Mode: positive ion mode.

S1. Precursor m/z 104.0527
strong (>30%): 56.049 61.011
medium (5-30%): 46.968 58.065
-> The ion is C4H10NS+. Possibly formed in the source. (p = 1.00). Retention time: 11.2 min. Collision energy 50.
Annotated peaks: 61.011 C2H5S+ (loss of C2H5N); 58.065 C3H8N+ (loss of CH2S); 56.049 C3H6N+ (loss of CH4S)

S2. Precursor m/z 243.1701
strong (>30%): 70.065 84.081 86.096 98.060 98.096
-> The ion is C12H23N2O3+. (p = 0.96). Retention time: 11.2 min. Collision energy 50.
Annotated peaks: 98.096 C6H12N+; 98.060 C5H8NO+; 86.096 C5H12N+; 84.081 C5H10N+; 70.065 C4H8N+

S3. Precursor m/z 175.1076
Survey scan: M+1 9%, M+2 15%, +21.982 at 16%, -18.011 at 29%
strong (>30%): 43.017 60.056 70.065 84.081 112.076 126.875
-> The ion is C7H15N2O3+. Class: Carboxylic acids and derivatives. (p = 1.00). Retention time: 11.2 min. Collision energy 50.
Annotated peaks: 112.076 C6H10NO+ (loss of CH5NO2); 84.081 C5H10N+ (loss of C2H5NO3); 70.065 C4H8N+; 43.017 C2H3O+

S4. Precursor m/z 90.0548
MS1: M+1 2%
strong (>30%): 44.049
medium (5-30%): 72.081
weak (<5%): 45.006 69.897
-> Likely formula C3H7NO2 ([M+H]+, ion C3H8NO2+). Class: Carboxylic acids and derivatives. (p = 0.99). Retention time: 11.2 min. Collision energy 50.
Annotated peaks: 44.049 C2H6N+ (loss of CH2O2)
Chance of each structure for C3H7NO2 [M+H]+: Alanine, CC(N)C(=O)O 21%; Sarcosine, CNCC(=O)O 9%; other 70%

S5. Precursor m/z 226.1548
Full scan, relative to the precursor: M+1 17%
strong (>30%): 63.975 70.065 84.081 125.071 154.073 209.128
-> Likely formula C11H19N3O2 ([M+H]+, ion C11H20N3O2+). Class: Carboxylic acids and derivatives. (p = 0.81). Retention time: 11.2 min. Collision energy 50.
Annotated peaks: 209.128 C11H17N2O2+ (loss of NH3); 154.073 C7H10N2O2+•; 125.071 C6H9N2O+; 84.081 C5H10N+; 70.065 C4H8N+
Chance of each structure for C11H19N3O2 [M+H]+: NCCCCC1NC(=O)C2CCCN2C1=O 30%; other 70%

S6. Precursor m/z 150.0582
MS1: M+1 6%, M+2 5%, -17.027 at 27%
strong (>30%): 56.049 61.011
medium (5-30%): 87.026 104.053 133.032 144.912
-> Level 2: Methionine | C5H11NO2S | [M+H]+ | CSCCC(N)C(=O)O. (Carboxylic acids and derivatives). Retention time: 11.3 min. Collision energy 50.
Annotated peaks: 133.032 C5H9O2S+ (loss of NH3); 104.053 C4H10NS+ (loss of CH2O2); 87.026 C4H7S+ (loss of CH5NO2); 61.011 C2H5S+ (loss of C3H7NO2); 56.049 C3H6N+ (loss of C2H6O2S)

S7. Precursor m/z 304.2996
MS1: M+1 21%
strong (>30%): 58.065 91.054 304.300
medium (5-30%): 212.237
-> The ion is C21H38N+. Class: Benzene and substituted derivatives. (p = 1.00). Retention time: 11.3 min. Collision energy 50.
Annotated peaks: 304.300 C21H38N+ (precursor); 212.237 C14H30N+ (loss of C7H8); 91.054 C7H7+; 58.065 C3H8N+

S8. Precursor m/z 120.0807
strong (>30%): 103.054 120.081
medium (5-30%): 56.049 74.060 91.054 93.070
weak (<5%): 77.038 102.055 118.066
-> The ion is C8H10N+. Possibly formed in the source. (p = 1.00). Retention time: 11.3 min. Collision energy 50.
Annotated peaks: 120.081 C8H10N+ (precursor); 103.054 C8H7+ (loss of NH3); 93.070 C7H9+ (loss of HCN); 91.054 C7H7+ (loss of CH3N); 77.038 C6H5+ (loss of C2H5N); 56.049 C3H6N+ (loss of C5H4)

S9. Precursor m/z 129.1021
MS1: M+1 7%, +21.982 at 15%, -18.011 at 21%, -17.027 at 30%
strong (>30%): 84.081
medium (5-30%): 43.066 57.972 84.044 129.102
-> The ion is C6H13N2O+. Possibly formed in the source. (p = 1.00). Retention time: 11.3 min. Collision energy 50.
Annotated peaks: 129.102 C6H13N2O+ (precursor); 84.081 C5H10N+ (loss of CH3NO); 84.044 C4H6NO+ (loss of C2H7N)

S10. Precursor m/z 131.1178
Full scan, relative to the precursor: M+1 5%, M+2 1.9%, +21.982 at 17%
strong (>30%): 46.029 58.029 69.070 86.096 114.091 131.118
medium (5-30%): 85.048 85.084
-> Likely formula C6H14N2O ([M+H]+, ion C6H15N2O+). Class: Carboxylic acids and derivatives. (p = 0.97). Retention time: 11.3 min. Collision energy 50.
Annotated peaks: 131.118 C6H15N2O+ (precursor); 114.091 C6H12NO+ (loss of NH3); 86.096 C5H12N+ (loss of CH3NO); 69.070 C5H9+ (loss of CH6N2O); 58.029 C2H4NO+ (loss of C4H11N); 46.029 CH4NO+ (loss of C5H11N)
Chance of each structure for C6H14N2O [M+H]+: N-(5-aminopentyl)formamide, NCCCCCNC=O 45%; other 55%

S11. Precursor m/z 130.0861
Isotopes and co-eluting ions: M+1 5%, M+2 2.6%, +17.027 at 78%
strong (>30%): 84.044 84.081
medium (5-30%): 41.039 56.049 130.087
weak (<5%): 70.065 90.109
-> The ion is C6H12NO2+. Class: Carboxylic acids and derivatives. (p = 1.00). Retention time: 11.3 min. Collision energy 50.
Annotated peaks: 130.087 C6H12NO2+ (precursor); 84.081 C5H10N+ (loss of CH2O2); 84.044 C4H6NO+ (loss of C2H6O); 70.065 C4H8N+ (loss of C2H4O2); 56.049 C3H6N+ (loss of C3H6O2); 41.039 C3H5+ (loss of C3H7NO2)

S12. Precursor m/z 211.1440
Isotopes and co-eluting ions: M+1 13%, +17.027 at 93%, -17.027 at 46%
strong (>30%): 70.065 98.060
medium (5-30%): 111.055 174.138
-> The ion is C11H19N2O2+. Class: Carboxylic acids and derivatives. (p = 1.00). Retention time: 11.3 min. Collision energy 50.
Annotated peaks: 111.055 C5H7N2O+; 98.060 C5H8NO+; 70.065 C4H8N+

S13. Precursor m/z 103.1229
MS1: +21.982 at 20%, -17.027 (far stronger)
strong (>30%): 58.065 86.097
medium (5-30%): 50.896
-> Likely formula C5H14N2 ([M+H]+, ion C5H15N2+). Class: Organonitrogen compounds. (p = 0.96). Retention time: 11.3 min. Collision energy 50.
Annotated peaks: 86.097 C5H12N+ (loss of NH3); 58.065 C3H8N+ (loss of C2H7N)
Chance of each structure for C5H14N2 [M+H]+: Dimethylaminopropylamine, CN(C)CCCN 13%; N-Isopropylethylenediamine, CC(C)NCCN 7%; 2-N'-ethylpropane-2,2-diamine, CCNC(C)(C)N 7%; 2-methylbutane-1,1-diamine, CCC(C)C(N)N 5%; other 68%

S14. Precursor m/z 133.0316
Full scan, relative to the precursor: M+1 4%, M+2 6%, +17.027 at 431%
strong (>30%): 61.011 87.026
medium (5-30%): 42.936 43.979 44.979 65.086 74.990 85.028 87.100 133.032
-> The ion is C5H9O2S+. (p = 1.00). Retention time: 11.3 min. Collision energy 50.
Annotated peaks: 133.032 C5H9O2S+ (precursor); 87.026 C4H7S+ (loss of CH2O2); 85.028 C4H5O2+ (loss of CH4S); 74.990 C2H3OS+ (loss of C3H6O); 61.011 C2H5S+ (loss of C3H4O2); 44.979 CHS+ (loss of C4H8O2)

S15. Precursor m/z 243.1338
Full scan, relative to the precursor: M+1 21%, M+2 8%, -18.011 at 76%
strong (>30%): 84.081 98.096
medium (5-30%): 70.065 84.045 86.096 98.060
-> The ion is C11H19N2O4+. (p = 0.99). Retention time: 11.3 min. Collision energy 50.
Annotated peaks: 98.096 C6H12N+; 98.060 C5H8NO+; 86.096 C5H12N+; 84.081 C5H10N+; 84.045 C4H6NO+; 70.065 C4H8N+

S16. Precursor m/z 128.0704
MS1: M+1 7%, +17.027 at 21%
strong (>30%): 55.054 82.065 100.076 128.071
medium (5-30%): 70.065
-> The ion is C6H10NO2+. (p = 1.00). Retention time: 11.3 min. Collision energy 50.
Annotated peaks: 128.071 C6H10NO2+ (precursor); 100.076 C5H10NO+ (loss of CO); 82.065 C5H8N+ (loss of CH2O2); 70.065 C4H8N+ (loss of C2H2O2); 55.054 C4H7+ (loss of C2H3NO2)
Chance of each structure: O=C(O)C1=NCCCC1 as [M+H]+ 31%; Isoguvacine, O=C(O)C1=CCNCC1 as [M+H]+ 7%; O=C(O)C1CCC(O)CN1 as [M+H-H2O]+ 4%; 4-Methylene-proline, C=C1CNC(C(=O)O)C1 as [M+H]+ 4%; other 54%

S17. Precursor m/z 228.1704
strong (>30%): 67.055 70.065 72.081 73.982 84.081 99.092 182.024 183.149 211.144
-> The ion is C11H22N3O2+. (p = 0.97). Retention time: 11.3 min. Collision energy 50.
Annotated peaks: 211.144 C11H19N2O2+ (loss of NH3); 183.149 C10H19N2O+ (loss of CH3NO); 99.092 C5H11N2+; 84.081 C5H10N+; 72.081 C4H10N+; 70.065 C4H8N+; 67.055 C5H7+

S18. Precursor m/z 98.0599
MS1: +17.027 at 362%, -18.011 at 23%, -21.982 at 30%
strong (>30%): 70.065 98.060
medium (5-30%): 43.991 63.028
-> The ion is C5H8NO+. (p = 1.00). Retention time: 11.3 min. Collision energy 50.
Annotated peaks: 98.060 C5H8NO+ (precursor); 70.065 C4H8N+ (loss of CO)

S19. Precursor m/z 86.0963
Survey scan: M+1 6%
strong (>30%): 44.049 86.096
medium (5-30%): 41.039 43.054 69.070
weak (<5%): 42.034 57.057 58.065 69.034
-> The ion is C5H12N+. Possibly formed in the source. (p = 1.00). Retention time: 11.3 min. Collision energy 50.
Annotated peaks: 86.096 C5H12N+ (precursor); 69.070 C5H9+ (loss of NH3); 58.065 C3H8N+ (loss of C2H4); 44.049 C2H6N+ (loss of C3H6); 43.054 C3H7+ (loss of C2H5N); 42.034 C2H4N+ (loss of C3H8); 41.039 C3H5+ (loss of C2H7N)

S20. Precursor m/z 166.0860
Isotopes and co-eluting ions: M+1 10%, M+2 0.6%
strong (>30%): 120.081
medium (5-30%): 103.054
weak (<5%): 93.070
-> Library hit: Phenylalanine; C9H11NO2; [M+H]+; c1cccc(CC(N)C(=O)O)c1. Stereochemistry is not determined. (Organic acids and derivatives > Carboxylic acids and derivatives). Retention time: 11.3 min. Collision energy 50.
Annotated peaks: 120.081 C8H10N+ (loss of CH2O2); 103.054 C8H7+ (loss of CH5NO2); 93.070 C7H9+ (loss of C2H3NO2)

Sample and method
Sample origin: Escherichia coli
Instrument: Thermo Orbitrap Exploris 240
Material: culture supernatant
Strain: clinical isolate
Time: 4 h
Dose: 4x MIC
Study: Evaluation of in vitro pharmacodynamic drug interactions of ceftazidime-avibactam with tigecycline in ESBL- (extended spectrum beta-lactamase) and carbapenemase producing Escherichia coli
